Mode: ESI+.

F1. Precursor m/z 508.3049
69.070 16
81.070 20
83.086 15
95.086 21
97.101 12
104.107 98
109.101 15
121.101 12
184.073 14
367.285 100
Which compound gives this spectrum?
Ion formula C24H47NO8P+; adduct and structure open. It comes off at 5.3 min.
Peak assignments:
- 367.285 C22H39O4+ (loss of C2H8NO4P)
- 184.073 C5H15NO4P+
- 109.101 C8H13+
- 104.107 C5H14NO+
- 97.101 C7H13+
- 95.086 C7H11+
- 83.086 C6H11+
- 81.070 C6H9+
- 69.070 C5H9+

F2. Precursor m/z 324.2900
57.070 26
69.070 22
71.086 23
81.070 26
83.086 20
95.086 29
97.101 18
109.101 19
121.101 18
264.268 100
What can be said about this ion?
Ion formula C20H38NO2+; adduct and structure open. It comes off at 5.4 min.
Peak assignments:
- 264.268 C18H34N+ (loss of C2H4O2)
- 109.101 C8H13+
- 97.101 C7H13+
- 95.086 C7H11+
- 83.086 C6H11+
- 81.070 C6H9+
- 71.086 C5H11+
- 69.070 C5H9+
- 57.070 C4H9+

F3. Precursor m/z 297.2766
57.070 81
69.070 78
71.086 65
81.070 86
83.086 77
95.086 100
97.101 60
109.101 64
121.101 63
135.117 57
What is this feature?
Ion formula C19H37O2+; adduct and structure open. It comes off at 5.5 min.
Peak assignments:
- 109.101 C8H13+ (loss of C11H24O2)
- 97.101 C7H13+
- 95.086 C7H11+
- 83.086 C6H11+
- 81.070 C6H9+
- 71.086 C5H11+
- 69.070 C5H9+
- 57.070 C4H9+

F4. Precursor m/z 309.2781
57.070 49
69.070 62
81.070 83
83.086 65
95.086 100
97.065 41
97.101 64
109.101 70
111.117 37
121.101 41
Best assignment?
Ion formula C20H37O2+; adduct and structure open. Likely class: Fatty Acyls. It comes off at 5.5 min.
Peak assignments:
- 111.117 C8H15+ (loss of C12H22O2)
- 109.101 C8H13+
- 97.101 C7H13+
- 97.065 C6H9O+
- 95.086 C7H11+
- 83.086 C6H11+
- 81.070 C6H9+
- 69.070 C5H9+
- 57.070 C4H9+

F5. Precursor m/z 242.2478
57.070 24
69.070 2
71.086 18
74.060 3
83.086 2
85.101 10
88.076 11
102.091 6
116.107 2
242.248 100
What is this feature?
Ion formula C15H32NO+; adduct and structure open. Likely class: Fatty Acyls. It comes off at 5.5 min.
Peak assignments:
- 242.248 C15H32NO+ precursor
- 116.107 C6H14NO+ (loss of C9H18)
- 102.091 C5H12NO+ (loss of C10H20)
- 88.076 C4H10NO+ (loss of C11H22)
- 85.101 C6H13+ (loss of C9H19NO)
- 83.086 C6H11+ (loss of C9H21NO)
- 74.060 C3H8NO+ (loss of C12H24)
- 71.086 C5H11+ (loss of C10H21NO)
- 69.070 C5H9+ (loss of C10H23NO)
- 57.070 C4H9+ (loss of C11H23NO)

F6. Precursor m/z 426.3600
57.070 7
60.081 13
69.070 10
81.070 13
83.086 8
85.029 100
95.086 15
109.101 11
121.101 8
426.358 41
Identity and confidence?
Level 3: CAR 18:1 | C25H47NO4 | [M+H]+. Double-bond position and branching are not determined. It comes off at 5.6 min.
Peak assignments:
- 426.358 C25H48NO4+ precursor
- 109.101 C8H13+
- 95.086 C7H11+
- 85.029 C4H5O2+
- 83.086 C6H11+
- 81.070 C6H9+
- 69.070 C5H9+
- 60.081 C3H10N+
- 57.070 C4H9+

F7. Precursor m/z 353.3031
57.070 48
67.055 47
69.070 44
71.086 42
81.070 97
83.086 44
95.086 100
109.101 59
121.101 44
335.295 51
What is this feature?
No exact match. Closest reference: FA 22:1 ([M+H]+ 339.3258), shifted by +13.9793 (+O -H2). 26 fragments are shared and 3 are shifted. So [M+H]+ of C22H40O3. Likely change: CH2 oxidized to a carbonyl. The formula is firmer than the structure. It comes off at 5.6 min.
Peak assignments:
- 335.295 C22H39O2+ (loss of H2O)
- 109.101 C8H13+
- 95.086 C7H11+
- 83.086 C6H11+
- 81.070 C6H9+
- 71.086 C5H11+
- 69.070 C5H9+
- 67.055 C5H7+
- 57.070 C4H9+

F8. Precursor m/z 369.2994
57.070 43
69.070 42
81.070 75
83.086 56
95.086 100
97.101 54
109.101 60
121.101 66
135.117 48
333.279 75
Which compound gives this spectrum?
Ion formula C22H41O4+; adduct and structure open. It comes off at 5.6 min.
Peak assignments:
- 333.279 C22H37O2+ (loss of 2 H2O)
- 109.101 C8H13+
- 97.101 C7H13+
- 95.086 C7H11+
- 83.086 C6H11+
- 81.070 C6H9+
- 69.070 C5H9+
- 57.070 C4H9+

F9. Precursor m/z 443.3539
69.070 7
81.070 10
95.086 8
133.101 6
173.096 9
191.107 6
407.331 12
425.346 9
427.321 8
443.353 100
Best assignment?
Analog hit: cholestan-6-oxo-3,5-diol (LMST01010126) | CC(C)CCCC(C)C1CCC2C3CC(=O)C4(O)CC(O)CCC4(C)C3CCC12C | [M+H-H2O]+ | delta +42.0106 | +C2H2O. 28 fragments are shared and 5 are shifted. That gives C29H47O3+. The formula is firmer than the structure. It comes off at 5.6 min.
Peak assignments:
- 443.353 C29H47O3+ precursor
- 407.331 C29H43O+ (loss of 2 H2O)
- 173.096 C12H13O+
- 95.086 C7H11+
- 81.070 C6H9+
- 69.070 C5H9+

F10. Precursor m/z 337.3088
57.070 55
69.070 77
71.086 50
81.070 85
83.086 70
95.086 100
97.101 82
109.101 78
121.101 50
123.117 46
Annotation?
Ion formula C22H41O2+; adduct and structure open. It comes off at 5.7 min.
Peak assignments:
- 123.117 C9H15+
- 109.101 C8H13+
- 97.101 C7H13+
- 95.086 C7H11+
- 83.086 C6H11+
- 81.070 C6H9+
- 71.086 C5H11+
- 69.070 C5H9+
- 57.070 C4H9+

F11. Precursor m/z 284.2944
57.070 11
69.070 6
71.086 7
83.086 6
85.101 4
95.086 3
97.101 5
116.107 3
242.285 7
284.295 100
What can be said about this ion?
C18H38NO+; most likely C18H37NO as [M+H]+. No structure assigned. It comes off at 5.8 min.
Peak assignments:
- 284.295 C18H38NO+ precursor
- 242.285 C16H36N+ (loss of C2H2O)
- 116.107 C6H14NO+ (loss of C12H24)
- 97.101 C7H13+ (loss of C11H25NO)
- 95.086 C7H11+ (loss of C11H27NO)
- 85.101 C6H13+ (loss of C12H25NO)
- 83.086 C6H11+
- 71.086 C5H11+
- 69.070 C5H9+
- 57.070 C4H9+

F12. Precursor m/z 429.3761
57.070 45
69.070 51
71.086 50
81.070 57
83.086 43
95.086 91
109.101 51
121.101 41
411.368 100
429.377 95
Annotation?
Formula C26H52O2S ([M+H]+), rings plus double bonds: 1. No structure assigned. It comes off at 5.8 min.
Peak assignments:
- 429.377 C26H53O2S+ precursor
- 411.368 C26H51OS+ (loss of H2O)
- 109.101 C8H13+
- 95.086 C7H11+
- 83.086 C6H11+
- 81.070 C6H9+
- 71.086 C5H11+
- 69.070 C5H9+
- 57.070 C4H9+

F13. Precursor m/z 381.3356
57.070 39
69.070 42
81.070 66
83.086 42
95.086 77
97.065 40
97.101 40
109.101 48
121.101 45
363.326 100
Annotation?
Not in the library, but it fragments like FA 18:2;O offset by +84.0939 = +C6H12. (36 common, 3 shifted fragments) Ion C24H45O3+, neutral C24H44O3. Most simply C6H12 more (longer chain), position undetermined. The link is tentative. It comes off at 5.8 min.
Peak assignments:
- 363.326 C24H43O2+ (loss of H2O)
- 109.101 C8H13+
- 97.101 C7H13+
- 97.065 C6H9O+
- 95.086 C7H11+
- 83.086 C6H11+
- 81.070 C6H9+
- 69.070 C5H9+
- 57.070 C4H9+

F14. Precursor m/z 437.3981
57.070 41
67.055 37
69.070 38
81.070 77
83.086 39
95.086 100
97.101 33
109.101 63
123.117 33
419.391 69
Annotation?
Ion formula C28H53O3+; adduct and structure open. Likely class: Fatty Acyls. It comes off at 5.9 min.
Peak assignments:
- 419.391 C28H51O2+ (loss of H2O)
- 123.117 C9H15+
- 109.101 C8H13+
- 97.101 C7H13+
- 95.086 C7H11+
- 83.086 C6H11+
- 81.070 C6H9+
- 69.070 C5H9+
- 67.055 C5H7+
- 57.070 C4H9+

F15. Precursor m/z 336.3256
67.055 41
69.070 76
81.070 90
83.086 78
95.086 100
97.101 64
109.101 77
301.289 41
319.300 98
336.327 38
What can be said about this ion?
C22H42NO+; most likely C22H41NO as [M+H]+. No structure assigned. It comes off at 5.9 min.
Peak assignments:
- 336.327 C22H42NO+ precursor
- 319.300 C22H39O+ (loss of NH3)
- 301.289 C22H37+ (loss of H2O + NH3)
- 109.101 C8H13+
- 97.101 C7H13+
- 95.086 C7H11+
- 83.086 C6H11+
- 81.070 C6H9+
- 69.070 C5H9+
- 67.055 C5H7+

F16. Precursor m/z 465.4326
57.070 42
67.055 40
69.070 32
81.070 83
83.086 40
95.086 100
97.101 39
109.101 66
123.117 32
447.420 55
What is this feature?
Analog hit: MG 22:0 | [M+H-H2O]+ | delta +68.0626 | +C5H8. 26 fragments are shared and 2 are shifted. That gives C30H57O3+. The formula is firmer than the structure. It comes off at 6.1 min.
Peak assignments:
- 123.117 C9H15+
- 109.101 C8H13+
- 97.101 C7H13+
- 95.086 C7H11+
- 83.086 C6H11+
- 81.070 C6H9+
- 69.070 C5H9+
- 67.055 C5H7+
- 57.070 C4H9+

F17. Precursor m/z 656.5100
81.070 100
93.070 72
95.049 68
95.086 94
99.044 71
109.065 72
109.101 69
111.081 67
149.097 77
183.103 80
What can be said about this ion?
C37H70NO8+; most likely C37H66O8 as [M+NH4]+. No structure assigned. Likely class: Fatty Acyls. It comes off at 6.1 min.
Peak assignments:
- 183.103 C10H15O3+
- 111.081 C7H11O+
- 109.101 C8H13+
- 109.065 C7H9O+
- 99.044 C5H7O2+
- 95.086 C7H11+
- 95.049 C6H7O+
- 93.070 C7H9+
- 81.070 C6H9+

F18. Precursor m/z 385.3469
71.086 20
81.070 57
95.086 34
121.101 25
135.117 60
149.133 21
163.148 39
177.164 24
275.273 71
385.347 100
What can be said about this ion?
Ion formula C27H45O+; adduct and structure open. It comes off at 6.2 min.
Peak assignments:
- 385.347 C27H45O+ precursor
- 275.273 C20H35+ (loss of C7H10O)
- 177.164 C13H21+
- 163.148 C12H19+
- 149.133 C11H17+
- 95.086 C7H11+
- 81.070 C6H9+
- 71.086 C5H11+

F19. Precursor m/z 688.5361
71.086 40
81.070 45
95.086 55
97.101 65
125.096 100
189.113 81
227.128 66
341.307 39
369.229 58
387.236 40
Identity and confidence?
Ion formula C38H74NO9+; adduct and structure open. It comes off at 6.2 min.
Peak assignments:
- 387.236 C20H35O7+
- 369.229 C20H33O6+
- 227.128 C12H19O4+
- 189.113 C9H17O4+
- 97.101 C7H13+
- 95.086 C7H11+
- 81.070 C6H9+
- 71.086 C5H11+

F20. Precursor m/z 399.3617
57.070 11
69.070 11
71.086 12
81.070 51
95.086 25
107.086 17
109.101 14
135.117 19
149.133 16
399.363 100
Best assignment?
Ion formula C28H47O+; adduct and structure open. It comes off at 6.4 min.
Peak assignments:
- 399.363 C28H47O+ precursor
- 149.133 C11H17+
- 109.101 C8H13+
- 107.086 C8H11+
- 95.086 C7H11+
- 81.070 C6H9+
- 71.086 C5H11+
- 69.070 C5H9+
- 57.070 C4H9+

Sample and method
Source: Homo sapiens
Acquired on: Q Exactive
Sample metadata: clinical group: healthy; method: C18 positive ESI, Q Exactive; material: oral cavity; extract: ethanol-water (9:1)
Study: Amerindians UrbanizationGradient
